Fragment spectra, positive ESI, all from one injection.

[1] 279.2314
55.054  22% C4H7+
67.054  89% C5H7+
69.070  27% C5H9+
79.054  23% C6H7+
81.070  100% C6H9+
93.070  29% C7H9+
95.085  84% C7H11+
107.085  21% C8H11+
109.101  38% C8H13+
121.101  20% C9H13+
123.117  19% C9H15+
149.023  71%
261.221  20% C18H29O+
279.231  92% precursor
Call: Composition C18H31O2+; not identified further. Likely class: Fatty Acyls. May be an in-source fragment. tR 478 s.

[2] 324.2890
55.054  5% C4H7+
57.070  3%
62.060  100% C2H8NO+
67.054  16% C5H7+
69.070  7% C5H9+
79.054  4%
81.070  16% C6H9+
91.068  3%
93.070  4%
95.085  13% C7H11+
109.101  4%
306.278  3%
307.264  3%
324.289  20% precursor
Call: [M+H]+ of NAE 18:2, C20H37NO2. tR 478 s.

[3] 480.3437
60.081  13% C3H10N+
69.070  4% C5H9+
71.073  11%
83.085  5% C6H11+
86.096  75% C5H12N+
95.085  4% C7H11+
98.984  6% H4O4P+
104.107  100% C5H14NO+
125.000  46% C2H6O4P+
181.025  13% C5H10O5P+
184.073  29% C5H15NO4P+
240.099  5% C8H19NO5P+
339.288  13% C21H39O3+
480.343  92% precursor
Call: Composition C24H51NO6P+; not identified further. Likely class: Glycerophospholipids. tR 479 s.

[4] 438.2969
55.054  16% C4H7+
57.070  19% C4H9+
69.070  16% C5H9+
71.085  13% C5H11+
81.069  12% C6H9+
84.081  17% C5H10N+
89.060  15%
113.000  22% CH6O4P+
253.109  12%
266.283  100% C18H36N+
284.295  58% C18H38NO+
356.177  12%
420.283  40%
438.298  66% precursor
Call: C21H45NO6P+; most likely C21H44NO6P as [M+H]+. No structure assigned. Likely class: Glycerophospholipids. tR 479 s.
Chance of each structure for C21H44NO6P [M+H]+: CCCCCCCCCCCCCCC=CNCCOP(=O)(O)OCC(O)CO (in silico) 0.06; CCCCCCCCCCCCCCC=COCC(CO)OP(=O)(O)OCCN 0.05; not listed 0.89

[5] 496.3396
57.070  7% C4H9+
58.065  31% C3H8N+
60.081  12% C3H10N+
71.086  6% C5H11+
81.070  7% C6H9+
86.096  38% C5H12N+
95.085  8% C7H11+
98.984  36% H4O4P+
104.107  64% C5H14NO+
125.000  24% C2H6O4P+
155.010  28% C3H8O5P+
184.073  100% C5H15NO4P+
341.304  6% C21H41O3+
496.339  33% precursor
Call: [M+H]+ of LPC 16:0, C24H50NO7P (rule-based lipid annotation). Branching and the place of the chain on the backbone are not determined. tR 479 s.

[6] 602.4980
55.054  33% C4H7+
67.054  68% C5H7+
69.070  44% C5H9+
81.070  100% C6H9+
83.085  25% C6H11+
93.070  30% C7H9+
95.085  95% C7H11+
107.085  30% C8H11+
109.101  45% C8H13+
121.101  27% C9H13+
123.117  27% C9H15+
279.231  86% C18H31O2+
297.242  73% C18H33O3+
567.461  33% C34H63O6+
Call: Composition C34H68NO7+; not identified further. tR 480 s.

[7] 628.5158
55.054  23% C4H7+
67.054  77% C5H7+
69.070  22% C5H9+
79.054  23% C6H7+
81.070  100% C6H9+
83.085  18% C6H11+
93.070  34% C7H9+
95.085  90% C7H11+
107.085  23% C8H11+
109.101  42% C8H13+
121.101  22% C9H13+
123.117  17% C9H15+
279.232  64% C18H31O2+
297.242  35% C18H33O3+
Call: C36H70NO7+; most likely C36H66O7 as [M+NH4]+. No structure assigned. tR 481 s.

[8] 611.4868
55.054  26% C4H7+
67.054  91% C5H7+
69.070  27% C5H9+
79.054  35% C6H7+
81.070  100% C6H9+
83.085  24% C6H11+
93.070  32% C7H9+
95.085  100% C7H11+
109.101  48% C8H13+
121.101  27% C9H13+
135.117  26% C10H15+
279.231  68% C18H31O2+
297.241  32% C18H33O3+
593.479  30% C36H65O6+
Call: Ion formula probably C36H67O7+. tR 481 s.
Chance of each structure for C36H68O8 [M+H-H2O]+: CCCCCC=CCC(O)C(O)CCCCCCCC(=O)OC(CCCCCCCC(=O)O)C(O)CCCCCCCCO (in silico) 0.07; CCCCCC=CCC(O)C(O)CCCCCCCC(=O)OC(CCCCCCCC(=O)O)C(O)CC(O)CCCCCC (in silico) 0.06; not listed 0.87

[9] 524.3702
57.070  4%
60.081  19% C3H10N+
69.070  3%
71.073  6%
81.070  4% C6H9+
86.096  56% C5H12N+
88.039  3%
98.984  7% H4O4P+
104.107  94% C5H14NO+
125.000  34% C2H6O4P+
184.073  100% C5H15NO4P+
327.288  3%
506.362  8% C26H53NO6P+
524.371  41% precursor
Call: Lipid: LPC 18:0 (C26H54NO7P, [M+H]+). tR 481 s.

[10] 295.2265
55.054  27% C4H7+
67.054  52% C5H7+
69.070  35% C5H9+
79.054  37% C6H7+
81.033  58% C5H5O+
81.070  55% C6H9+
93.070  41% C7H9+
95.049  39% C6H7O+
95.085  20% C7H11+
105.070  18% C8H9+
107.085  24% C8H11+
133.101  16% C10H13+
151.112  42% C10H15O+
277.216  100% C18H29O2+
Call: Composition C18H31O3+; not identified further. tR 482 s.

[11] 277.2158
55.054  32% C4H7+
67.054  59% C5H7+
69.070  40% C5H9+
79.054  61% C6H7+
81.033  58% C5H5O+
81.070  61% C6H9+
93.070  56% C7H9+
95.049  44% C6H7O+
95.085  31% C7H11+
105.070  30% C8H9+
107.085  36% C8H11+
135.117  19% C10H15+
151.112  35% C10H15O+
277.216  100% precursor
Call: Composition C18H29O2+; not identified further. tR 482 s.

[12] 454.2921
57.034  6% C3H5O+
57.070  32% C4H9+
62.060  15% C2H8NO+
67.054  9% C5H7+
69.070  8% C5H9+
71.085  15% C5H11+
81.070  12% C6H9+
83.085  8% C6H11+
85.101  6% C6H13+
95.085  15% C7H11+
109.101  6% C8H13+
115.037  12%
313.273  100% C19H37O3+
313.307  8%
Call: lysophosphatidylethanolamine; LPE 16:0; C21H44NO7P; [M+H]+. The spectrum gives chain length, not branching or attachment site. tR 482 s.

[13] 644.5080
55.054  36% C4H7+
67.054  100% C5H7+
79.054  40% C6H7+
81.070  84% C6H9+
93.070  61% C7H9+
95.085  69% C7H11+
107.085  55% C8H11+
109.101  48% C8H13+
121.101  45% C9H13+
135.117  51% C10H15+
277.216  80% C18H29O2+
279.230  31%
295.226  54% C18H31O3+
313.237  31% C18H33O4+
Call: C36H70NO8+; most likely C36H66O8 as [M+NH4]+. No structure assigned. Likely class: Fatty Acyls. tR 482 s.

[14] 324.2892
55.054  7% C4H7+
62.060  100% C2H8NO+
67.054  18% C5H7+
69.070  6% C5H9+
79.054  5% C6H7+
81.070  17% C6H9+
91.061  4%
93.070  5% C7H9+
95.085  12% C7H11+
107.085  3%
109.101  5% C8H13+
306.278  5% C20H36NO+
307.263  4% C20H35O2+
324.289  21% precursor
Call: [M+H]+ of NAE 18:2, C20H37NO2. tR 483 s.

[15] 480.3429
57.070  4% C4H9+
58.065  5% C3H8N+
60.081  19% C3H10N+
71.073  11%
86.096  85% C5H12N+
95.085  5% C7H11+
98.984  11% H4O4P+
104.107  94% C5H14NO+
125.000  55% C2H6O4P+
181.026  12% C5H10O5P+
184.073  39% C5H15NO4P+
240.099  8% C8H19NO5P+
339.288  12% C21H39O3+
480.344  100% precursor
Call: Composition C24H51NO6P+; not identified further. Likely class: Glycerophospholipids. tR 483 s.

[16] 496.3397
60.081  12% C3H10N+
67.054  4%
71.073  4%
81.070  4% C6H9+
86.096  46% C5H12N+
95.085  4% C7H11+
98.984  24% H4O4P+
104.107  61% C5H14NO+
125.000  26% C2H6O4P+
155.010  16% C3H8O5P+
173.021  4% C3H10O6P+
184.073  100% C5H15NO4P+
478.326  6%
496.340  22% precursor
Call: Fragments are those of a lysophosphatidylcholine. Mass fits LPC 16:0, C24H50NO7P, as [M+H]+. The spectrum gives chain length, not branching or attachment site. tR 483 s.

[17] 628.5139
55.054  36% C4H7+
67.054  100% C5H7+
79.054  52% C6H7+
81.070  97% C6H9+
83.085  24% C6H11+
93.070  54% C7H9+
95.085  68% C7H11+
107.086  45% C8H11+
109.101  50% C8H13+
121.101  51% C9H13+
135.117  40% C10H15+
277.216  56% C18H29O2+
295.227  36% C18H31O3+
313.236  31% C18H33O4+
Call: C36H70NO7+; most likely C36H66O7 as [M+NH4]+. No structure assigned. tR 484 s.
Chance of each structure for C36H66O7 [M+NH4]+: CCCCCC=CCC(O)C(O)CCCCCCCC(=O)OC(CCCCCCCC(=O)O)C(O)CC=CCCCCC (in silico) 0.07; CCCCCC=CCC(O)C(O)CCCCCCCC(=O)OC(CC=CCCCCC)C(O)CCCCCCCC(=O)O (in silico) 0.06; not listed 0.87

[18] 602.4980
55.054  28% C4H7+
67.054  67% C5H7+
69.070  42% C5H9+
81.070  100% C6H9+
83.085  25% C6H11+
93.070  27% C7H9+
95.085  93% C7H11+
109.101  49% C8H13+
121.101  24% C9H13+
253.216  25% C16H29O2+
261.221  25% C18H29O+
279.231  96% C18H31O2+
297.242  74% C18H33O3+
567.461  40% C34H63O6+
Call: Composition C34H68NO7+; not identified further. tR 484 s.

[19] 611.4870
55.054  43% C4H7+
67.054  100% C5H7+
79.054  60% C6H7+
81.070  94% C6H9+
83.085  31% C6H11+
93.070  71% C7H9+
95.085  78% C7H11+
107.085  53% C8H11+
109.101  38% C8H13+
121.101  49% C9H13+
135.117  61% C10H15+
277.216  91% C18H29O2+
295.226  53% C18H31O3+
313.237  39% C18H33O4+
Call: Ion formula probably C36H67O7+. tR 485 s.
Chance of each structure for C36H68O8 [M+H-H2O]+: CCCCCC=CCC(O)C(O)CCCCCCCC(=O)OC(CCCCCCCC(=O)O)C(O)CCCCCCCCO (in silico) 0.07; CCCCCC=CCC(O)C(O)CCCCCCCC(=O)OC(CCCCCCCC(=O)O)C(O)CC(O)CCCCCC (in silico) 0.06; not listed 0.87

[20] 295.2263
55.054  26% C4H7+
67.054  47% C5H7+
69.070  33% C5H9+
79.054  30% C6H7+
81.033  57% C5H5O+
81.070  46% C6H9+
83.049  16% C5H7O+
93.070  32% C7H9+
95.049  33% C6H7O+
95.085  17% C7H11+
105.070  17% C8H9+
107.085  22% C8H11+
151.112  44% C10H15O+
277.216  100% C18H29O2+
Call: Composition C18H31O3+; not identified further. tR 485 s.

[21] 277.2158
53.039  18% C4H5+
55.054  31% C4H7+
67.054  55% C5H7+
69.070  37% C5H9+
79.054  50% C6H7+
81.033  59% C5H5O+
81.070  51% C6H9+
93.070  56% C7H9+
95.049  35% C6H7O+
95.085  25% C7H11+
105.070  25% C8H9+
107.086  30% C8H11+
151.112  42% C10H15O+
277.216  100% precursor
Call: Composition C18H29O2+; not identified further. tR 485 s.

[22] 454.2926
55.054  8% C4H7+
57.070  26% C4H9+
62.060  21% C2H8NO+
67.054  5% C5H7+
69.070  5% C5H9+
71.085  19% C5H11+
81.070  9% C6H9+
85.101  10% C6H13+
91.061  9%
95.086  8% C7H11+
109.101  5% C8H13+
115.036  10%
282.279  10% C18H36NO+
313.273  100% C19H37O3+
Call: lysophosphatidylethanolamine; LPE 16:0; C21H44NO7P; [M+H]+. The spectrum gives chain length, not branching or attachment site. tR 486 s.

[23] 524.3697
57.070  4% C4H9+
60.081  17% C3H10N+
67.054  4%
69.070  6% C5H9+
71.073  4%
86.096  57% C5H12N+
88.039  7% C3H6NO2+
98.984  8% H4O4P+
104.107  99% C5H14NO+
125.000  34% C2H6O4P+
184.073  100% C5H15NO4P+
339.288  13% C21H39O3+
506.359  9% C26H53NO6P+
524.370  41% precursor
Call: Lipid: LPC 18:0 (C26H54NO7P, [M+H]+). tR 486 s.

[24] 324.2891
55.054  5% C4H7+
62.060  100% C2H8NO+
67.054  14% C5H7+
69.070  6% C5H9+
79.054  3%
81.070  15% C6H9+
83.086  3%
91.054  4%
91.061  4%
93.070  4%
95.085  10% C7H11+
123.116  3%
306.279  3%
324.289  21% precursor
Call: [M+H]+ of NAE 18:2, C20H37NO2. tR 486 s.

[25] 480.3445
55.054  6% C4H7+
57.034  6% C3H5O+
60.081  17% C3H10N+
69.070  6% C5H9+
71.073  11%
86.096  85% C5H12N+
98.984  12% H4O4P+
104.107  87% C5H14NO+
125.000  52% C2H6O4P+
181.026  12% C5H10O5P+
184.073  35% C5H15NO4P+
240.099  7% C8H19NO5P+
339.288  21% C21H39O3+
480.344  100% precursor
Call: Composition C24H51NO6P+; not identified further. Likely class: Glycerophospholipids. tR 487 s.

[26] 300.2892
57.070  17% C4H9+
62.060  100% C2H8NO+
67.054  3% C5H7+
71.086  11% C5H11+
81.070  4% C6H9+
85.101  6% C6H13+
95.085  5% C7H11+
97.912  3%
109.101  3% C8H13+
119.903  3%
123.005  3%
283.263  10% C18H35O2+
300.291  24% precursor
Call: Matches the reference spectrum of Palmitoylethanolamide. Formula C18H37NO2, ion [M+H]+, structure CCCCCCCCCCCCCCCC(=O)NCCO. Lipid shorthand: NAE 16:0. Chain isomers are possible. (Carboximidic acids and derivatives). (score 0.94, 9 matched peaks). tR 487 s.

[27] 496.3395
57.070  6% C4H9+
58.065  4%
60.081  15% C3H10N+
71.073  5%
71.085  4%
86.096  45% C5H12N+
98.984  19% H4O4P+
104.107  98% C5H14NO+
125.000  27% C2H6O4P+
155.010  14% C3H8O5P+
184.073  100% C5H15NO4P+
229.046  4%
478.328  9% C24H49NO6P+
496.339  39% precursor
Call: Fragments are those of a lysophosphatidylcholine. Mass fits LPC 16:0, C24H50NO7P, as [M+H]+. The spectrum gives chain length, not branching or attachment site. tR 487 s.

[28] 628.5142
55.054  26% C4H7+
67.054  92% C5H7+
79.054  26% C6H7+
81.070  100% C6H9+
93.070  41% C7H9+
95.085  87% C7H11+
107.085  32% C8H11+
109.101  43% C8H13+
121.101  35% C9H13+
123.116  27% C9H15+
135.116  27% C10H15+
277.215  27% C18H29O2+
279.232  58% C18H31O2+
297.242  27% C18H33O3+
Call: C36H70NO7+; most likely C36H66O7 as [M+NH4]+. No structure assigned. tR 488 s.

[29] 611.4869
55.054  40% C4H7+
67.054  86% C5H7+
69.070  35% C5H9+
79.054  46% C6H7+
81.070  100% C6H9+
93.070  63% C7H9+
95.085  95% C7H11+
107.085  46% C8H11+
109.101  44% C8H13+
121.101  49% C9H13+
135.117  49% C10H15+
277.216  83% C18H29O2+
279.231  36% C18H31O2+
295.227  70% C18H31O3+
Call: Ion formula probably C36H67O7+. tR 488 s.
Chance of each structure for C36H68O8 [M+H-H2O]+: CCCCCC=CCC(O)C(O)CCCCCCCC(=O)OC(CCCCCCCC(=O)O)C(O)CCCCCCCCO (in silico) 0.07; CCCCCC=CCC(O)C(O)CCCCCCCC(=O)OC(CCCCCCCC(=O)O)C(O)CC(O)CCCCCC (in silico) 0.06; not listed 0.87

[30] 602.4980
55.054  32% C4H7+
67.054  67% C5H7+
69.070  36% C5H9+
79.054  24% C6H7+
81.070  93% C6H9+
83.085  22% C6H11+
93.070  31% C7H9+
95.085  84% C7H11+
109.101  49% C8H13+
121.101  26% C9H13+
123.117  28% C9H15+
279.232  100% C18H31O2+
297.242  69% C18H33O3+
567.461  39% C34H63O6+
Call: Composition C34H68NO7+; not identified further. tR 488 s.

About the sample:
Species: Mus musculus
Instrument: Q Exactive
Preparation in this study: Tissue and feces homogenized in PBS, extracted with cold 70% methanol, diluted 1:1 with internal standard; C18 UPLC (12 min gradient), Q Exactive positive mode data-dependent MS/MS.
Genotype: heterozygous Baat knockout
Material: feces
Extract: 70% methanol
Dataset: BAAT knockout mouse metabolome
